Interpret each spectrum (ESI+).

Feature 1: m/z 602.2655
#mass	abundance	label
132.1021	7	C6H14NO2+
202.0821	4
210.1130	5	C11H16NO3+
230.1388	14	C11H20NO4+
240.1219	3
248.1492	7	C11H22NO5+
258.1343	21	C12H20NO5+
276.1440	100	C12H22NO6+
277.1476	17
279.1349	3
302.1348	5
357.1459	15
438.1967	22	C18H32NO11+
439.2015	5
Interpretation: Ion C24H44NO16+, likely [M+H]+ of C24H43NO16; structure open. Retention 52 s.

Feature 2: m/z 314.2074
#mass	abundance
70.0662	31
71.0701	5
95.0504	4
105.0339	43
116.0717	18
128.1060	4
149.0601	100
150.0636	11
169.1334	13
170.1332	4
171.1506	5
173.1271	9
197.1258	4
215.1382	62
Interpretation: No annotation. Retention 81 s.

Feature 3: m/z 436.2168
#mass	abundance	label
116.0725	13
136.0775	10
138.0525	9	C5H9NNaO2+
169.1331	31	C9H17N2O+
211.1055	33	C8H16N2NaO3+
213.1236	19	C10H17N2O3+
266.1114	10	C10H17N3NaO4+
289.1579	8
308.1599	65	C13H23N3NaO4+
309.1613	10
391.1971	67	C17H28N4NaO5+ loss of CH3NO
392.2062	9
419.1893	19
436.2168	100	C18H31N5NaO6+ precursor
Interpretation: Ion C18H31N5NaO6+, likely [M+Na]+ of C18H31N5O6; structure open. Likely class: Polypeptides. Retention 82 s.

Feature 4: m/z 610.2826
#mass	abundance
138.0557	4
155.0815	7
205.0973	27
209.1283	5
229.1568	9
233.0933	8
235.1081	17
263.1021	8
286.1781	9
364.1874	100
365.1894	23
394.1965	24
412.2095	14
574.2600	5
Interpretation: Not annotated. Retention 88 s.

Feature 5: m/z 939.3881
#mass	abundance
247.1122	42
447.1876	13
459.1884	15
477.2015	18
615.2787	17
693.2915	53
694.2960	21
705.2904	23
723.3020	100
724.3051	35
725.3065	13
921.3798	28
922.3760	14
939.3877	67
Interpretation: No confident match or formula. Retention 104 s.

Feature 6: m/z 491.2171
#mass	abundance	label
120.0815	11	C8H10N+
171.0759	24	C7H11N2O3+
182.0447	61	C8H8NO4+
183.1489	9	C10H19N2O+
217.1349	13	C13H17N2O+
229.1547	100	C11H21N2O3+
230.1578	18
244.1298	34	C10H18N3O4+
245.1301	10	C14H17N2O2+
246.0414	13
263.0719	14	C17H11O3+
341.1837	22	C15H25N4O5+
342.1846	10
348.1219	15
Interpretation: Ion C20H35N4O8S+, likely [M+H]+ of C20H34N4O8S; structure open. Likely class: Polypeptides. Retention 105 s.

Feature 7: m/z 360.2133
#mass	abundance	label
84.0459	24
86.0973	48	C5H12N+
102.0558	26	C4H8NO2+
105.0341	9	C7H5O+
110.0714	8	C5H8N3+
116.0714	8	C5H10NO2+
129.0661	33	C5H9N2O2+
129.1025	6	C6H13N2O+
163.0746	16	C8H9N3O+•
170.1181	23	C9H16NO2+
197.1292	63	C10H17N2O2+
198.1326	6
215.1390	100	C10H19N2O3+
216.1418	9
Interpretation: Ion C16H30N3O6+, likely [M+H]+ of C16H29N3O6; structure open. Retention 131 s.
Chance of each structure for C16H29N3O6 [M+H]+: Glu-Ile-Val, CCC(C)C(NC(=O)C(N)CCC(=O)O)C(=O)NC(C(=O)O)C(C)C (12%); Glu-Leu-Val, CC(C)CC(NC(=O)C(N)CCC(=O)O)C(=O)NC(C(=O)O)C(C)C (8%); other (80%)

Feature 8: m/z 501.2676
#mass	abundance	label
70.0670	16
127.0874	10	C6H11N2O+
143.1186	10	C7H15N2O+
155.0819	49	C7H11N2O2+
156.0831	8
159.0759	8
212.1024	32	C7H12N6O2+•
216.0990	25	C8H14N3O4+
230.1122	17	C7H14N6O3+•
231.1156	10
269.1620	8	C12H21N4O3+
313.1513	14	C13H21N4O5+
331.1618	100	C13H23N4O6+
332.1649	19
Interpretation: Ion C21H37N6O8+, likely [M+H]+ of C21H36N6O8; structure open. Likely class: Polypeptides. Retention 136 s.

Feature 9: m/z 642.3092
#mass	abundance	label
70.0669	4
86.0975	8	C5H12N+
116.0709	5	C5H10NO2+
167.0818	11	C8H11N2O2+
184.1076	15
195.0761	5	C9H11N2O3+
203.0664	7	C7H11N2O5+
212.1029	100	C9H14N3O3+
213.0889	13	C10H9N6+
230.1134	13	C9H16N3O4+
310.1404	11	C14H20N3O5+
316.1504	6	C13H22N3O6+
327.1661	67
328.1696	13
Interpretation: The ion is C27H44N7O11+. Likely class: Polypeptides. Retention 165 s.

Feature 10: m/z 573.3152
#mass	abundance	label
112.0872	8	C5H10N3+
116.0712	9	C5H10NO2+
155.0826	10	C7H11N2O2+
157.1085	8	C6H13N4O+
169.1084	14	C7H13N4O+
197.1037	13	C8H13N4O2+
217.1312	8
245.1275	6	C12H15N5O+•
413.2294	8	C21H29N6O3+
459.2370	7	C22H31N6O5+
476.2615	11	C22H34N7O5+ loss of C5H7NO
556.2883	17	C27H38N7O6+ loss of NH3
557.2914	6
573.3137	100	C27H41N8O6+ precursor
Interpretation: Ion C27H41N8O6+, likely [M+H]+ of C27H40N8O6; structure open. Likely class: Polypeptides. Retention 169 s.
Chance of each structure for C27H40N8O6 [M+H]+: NC(N)=NCCCC(N)C(=O)NCC(=O)N1CCCC1C(=O)NC(Cc1ccccc1)C(=O)N1CCCC1C(=O)O (10%); other (90%)

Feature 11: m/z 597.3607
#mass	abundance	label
70.0660	13	C4H8N+
116.0707	19	C5H10NO2+
171.1128	11	C8H15N2O2+
183.1492	77	C10H19N2O+
211.1443	79	C11H19N2O2+
212.1475	16
215.1393	18	C10H19N2O3+
217.1188	76	C9H17N2O4+
268.1661	31	C13H22N3O3+
294.1785	13	C10H24N5O5+
312.1919	100	C15H26N3O4+
313.1953	20
383.2281	11
427.2537	38	C15H35N6O8+
Interpretation: Ion C28H49N6O8+, likely [M+H]+ of C28H48N6O8; structure open. Likely class: Polypeptides. Retention 183 s.

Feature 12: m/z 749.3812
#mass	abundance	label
261.1600	17
291.1707	16
319.1652	15
388.2236	25	C21H30N3O4+
418.2343	15	C22H32N3O5+
503.2863	100
504.2891	33
533.2967	54
534.2997	18
551.3076	16
713.3598	78	C32H48F3N8O7+ loss of 2 H2O
714.3633	35
731.3698	16	C32H50F3N8O8+ loss of H2O
749.3797	20	C32H52F3N8O9+ precursor
Interpretation: Formula C32H51F3N8O9 ([M+H]+), rings plus double bonds: 10. No structure assigned. Retention 184 s.

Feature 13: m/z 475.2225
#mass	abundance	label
70.0665	19
104.0536	4	C4H10NS+
153.0661	6	C7H9N2O2+
159.0594	5	C6H11N2OS+
171.0767	40	C7H11N2O3+
172.0796	4
183.1496	6	C10H19N2O+
219.0798	19	C8H15N2O3S+
229.1548	100	C11H21N2O3+
230.1579	15
Interpretation: The ion is C20H35N4O7S+. Retention 186 s.

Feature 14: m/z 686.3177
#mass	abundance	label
70.0663	8	C4H8N+
167.0816	9	C8H11N2O2+
184.1086	11	C8H14N3O2+
195.0763	6	C9H11N2O3+
201.1233	11	C9H17N2O3+
212.1029	59	C9H14N3O3+
213.1044	8
247.1111	100
248.1141	17
249.1079	6	C9H17N2O6+
327.1669	5
361.1538	7
458.2077	32
459.2084	11
Interpretation: Ion C29H48N7O10S+, likely [M+H]+ of C29H47N7O10S; structure open. Retention 190 s.

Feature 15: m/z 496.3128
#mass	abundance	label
70.0664	16
86.0975	8	C5H12N+
116.0711	15	C5H10NO2+
143.1177	22	C7H15N2O+
171.1130	12	C8H15N2O2+
183.1493	100	C10H19N2O+
184.1527	15
211.1442	51	C11H19N2O2+
212.1488	7
229.1539	11
268.1659	33	C13H22N3O3+
269.1678	6
326.2064	18
353.2564	4
Interpretation: Ion C24H42N5O6+, likely [M+H]+ of C24H41N5O6; structure open. Likely class: Polypeptides. Retention 214 s.

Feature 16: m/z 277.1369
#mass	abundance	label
151.0327	54	C7H7N2S+
152.0353	5
177.0483	5	C9H9N2S+
195.0587	100	C9H11N2OS+ loss of C6H10
196.0618	7
277.1364	34	C15H21N2OS+ precursor
Interpretation: Ion C15H21N2OS+, likely [M+H]+ of C15H20N2OS; structure open. Retention 223 s.
Chance of each structure for C15H20N2OS [M+H]+: 2-(2-cyclohexylsulfanylbenzimidazol-1-yl)ethanol, OCCn1c(SC2CCCCC2)nc2ccccc21 (36%); other (64%)

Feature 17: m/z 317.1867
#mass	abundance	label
105.0343	57	C7H5O+
149.0601	100	C9H9O2+
150.0625	8
156.0813	8	C11H10N+
157.0810	6
171.0921	56	C11H11N2+
172.0975	7
184.1006	10
185.1042	8
197.1064	5
202.1097	21	C12H14N2O+•
253.1702	6	C17H21N2+ loss of CH2O2 + H2O
271.1804	11	C17H23N2O+ loss of CH2O2
317.1855	21	C18H25N2O3+ precursor
Interpretation: Tentative composition C18H25N2O3+. Retention 230 s.

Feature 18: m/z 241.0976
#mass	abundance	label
140.0488	12
167.0606	75	C11H7N2+ loss of C3H6O2
168.0645	5
169.0769	21	C11H9N2+ loss of C3H4O2
185.0712	65	C11H9N2O+ loss of C3H4O
186.0738	6
193.0760	24	C13H9N2+ loss of CH4O2
194.0771	3
206.0831	12
211.0869	100	C13H11N2O+ loss of CH2O
212.0921	7
223.0878	48	C14H11N2O+ loss of H2O
224.0897	4
241.0986	5	C14H13N2O2+ precursor
Interpretation: Ion C14H13N2O2+, likely [M+H]+ of C14H12N2O2; structure open. Retention 251 s.
Chance of each structure for C14H12N2O2 [M+H]+: 3-hydroxy-1-(9H-pyrido[3,4-b]indol-1-yl)propan-1-one, O=C(CCO)c1nccc2c1[nH]c1ccccc12 (in silico) (19%); other (81%)

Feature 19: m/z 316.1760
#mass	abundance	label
88.0406	14
95.0865	10	C7H11+
105.0344	56	C7H5O+
105.0708	12	C8H9+
106.0494	34	C3H8NO3+
119.0859	11	C9H11+
121.1019	11	C9H13+
123.0801	10	C8H11O+
133.1013	18	C10H13+
147.1162	36	C11H15+
149.0603	100	C9H9O2+
150.0645	12
165.1266	14
193.1223	14	C12H17O2+
Interpretation: The ion is C15H26NO6+. Retention 268 s.

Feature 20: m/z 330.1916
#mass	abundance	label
74.0618	8
102.0560	14
105.0340	45	C7H5O+
147.1170	28	C11H15+
149.0605	100	C9H9O2+
165.1275	10	C11H17O+
168.1012	20
193.1227	12	C12H17O2+
213.1138	11
224.1656	33	C13H22NO2+
248.1663	24
252.1604	11	C14H22NO3+ loss of C2H6O3
284.1852	15
294.1725	10
Interpretation: The ion is C16H28NO6+. Retention 283 s.

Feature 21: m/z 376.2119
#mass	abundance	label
103.0541	6	C8H7+
107.0841	4
120.0814	100	C8H10N+
121.0844	13
131.0505	8
133.1013	11	C10H13+
147.1174	8	C11H15+
149.0611	4
165.1257	5
166.0868	18	C9H12NO2+
189.1380	3
193.1221	5	C12H17O2+
Interpretation: Ion C21H30NO5+, likely [M+H]+ of C21H29NO5; structure open. Likely class: Carboxylic acids and derivatives. Retention 329 s.

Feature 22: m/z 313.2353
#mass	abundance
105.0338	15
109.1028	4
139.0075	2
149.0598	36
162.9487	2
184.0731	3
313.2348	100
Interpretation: No annotation. Retention 391 s.

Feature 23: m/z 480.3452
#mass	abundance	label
86.0970	34	C5H12N+
104.1071	64	C5H14NO+
121.0619	6
123.0411	6
124.9997	41	C2H6O4P+
163.0763	6	C10H11O2+
181.0251	28
181.0860	7	C10H13O3+
184.0729	100	C5H15NO4P+
185.0741	7
209.0775	10
240.0996	28	C8H19NO5P+
295.1515	7
480.3451	44	C24H51NO6P+ precursor
Interpretation: Ion C24H51NO6P+, likely [M+H]+ of C24H50NO6P; structure open. Likely class: Glycerophospholipids. Retention 401 s.

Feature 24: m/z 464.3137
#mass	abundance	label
95.0856	3
98.9843	5	H4O4P+
109.1027	3
155.0110	9	C3H8O5P+
292.3002	100	C20H38N+
293.3026	31
294.3056	4
310.3103	34	C20H40NO+
311.3138	7
390.2789	9	C20H41NO4P+ loss of C3H6O2
446.3044	6	C23H45NO5P+ loss of H2O
464.3116	12	C23H47NO6P+ precursor
Interpretation: Ion C23H47NO6P+, likely [M+H]+ of C23H46NO6P; structure open. Likely class: Glycerophospholipids. Retention 404 s.
Chance of each structure for C23H46NO6P [M+H]+: CCCCCC=CCC=CCCCCCCCCNCCOP(=O)(O)OCC(O)CO (in silico) (14%); other (86%)

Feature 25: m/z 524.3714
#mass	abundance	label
88.0400	6	C3H6NO2+
98.9846	6	H4O4P+
109.1016	3
155.0107	15	C3H8O5P+
173.0209	9	C3H10O6P+
184.0735	23	C5H15NO4P+
267.2672	4
341.3056	100	C21H41O3+
342.3088	23
354.3006	11	C21H40NO3+
355.3038	3
Interpretation: The ion is C26H55NO7P+. Likely class: Glycerophospholipids. Retention 422 s.

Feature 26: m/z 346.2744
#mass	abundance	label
203.1432	13	C14H19O+
204.1477	3
219.1750	100	C15H23O+
220.1779	15
Interpretation: The ion is C22H36NO2+. Retention 429 s.

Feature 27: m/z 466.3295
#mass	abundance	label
294.3155	100	C20H40N+
295.3195	31
312.3260	24	C20H42NO+
313.3303	6
392.2952	4
448.3161	4
466.3289	7	C23H49NO6P+ precursor
Interpretation: Ion C23H49NO6P+, likely [M+H]+ of C23H48NO6P; structure open. Likely class: Glycerophospholipids. Retention 432 s.
Chance of each structure for C23H48NO6P [M+H]+: CCCCCCCCC=CCCCCCCCCNCCOP(=O)(O)OCC(O)CO (in silico) (9%); other (91%)

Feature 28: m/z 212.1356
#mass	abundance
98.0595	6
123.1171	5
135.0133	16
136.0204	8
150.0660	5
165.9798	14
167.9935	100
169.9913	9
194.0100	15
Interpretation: Unknown. Retention 473 s.

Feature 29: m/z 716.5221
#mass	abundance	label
95.0853	5	C7H11+
109.1020	4	C8H13+
123.0431	8
137.0579	4
181.0839	4
184.0722	6
195.0977	4
209.0782	4
239.2381	5	C16H31O+
263.2366	4
306.2794	4
575.5030	100	C37H67O4+
576.5078	50
577.5119	16
Interpretation: The ion is C39H75NO8P+. Likely class: Glycerophospholipids. Retention 544 s.

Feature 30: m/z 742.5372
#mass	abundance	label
95.0872	4
109.1012	4
123.0421	3
135.1177	4	C10H15+
184.0726	4
263.2383	6	C18H31O+
265.2523	7	C18H33O+
306.2780	6
308.2939	3
337.2733	4
601.5196	100	C39H69O4+
602.5229	49
603.5296	21
604.5364	6
Interpretation: Level 3: PE 36:3 | C41H76NO8P | [M+H]+. Retention 554 s.

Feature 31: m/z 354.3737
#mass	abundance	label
95.0882	2
102.0937	2
107.0842	3
121.1019	2	C9H13+
123.0796	2
158.1553	3	C9H20NO+
181.0850	3
184.0734	9
223.0960	2
264.2715	4
284.2956	38	C18H38NO+ loss of C5H10
285.2969	8
352.3579	2
354.3730	100	C23H48NO+ precursor
Interpretation: Ion C23H48NO+, likely [M+H]+ of C23H47NO; structure open. Retention 568 s.

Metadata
Organism or sample type: Homo sapiens
Instrument: maXis
Sample metadata: clinical group: preterm infant; material: milk feed; method: C18 RP-UHPLC, positive mode, Bruker maXis
Study: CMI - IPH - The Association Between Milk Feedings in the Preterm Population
Tags: human, preterm infant, breastmilk, fecal, IPH
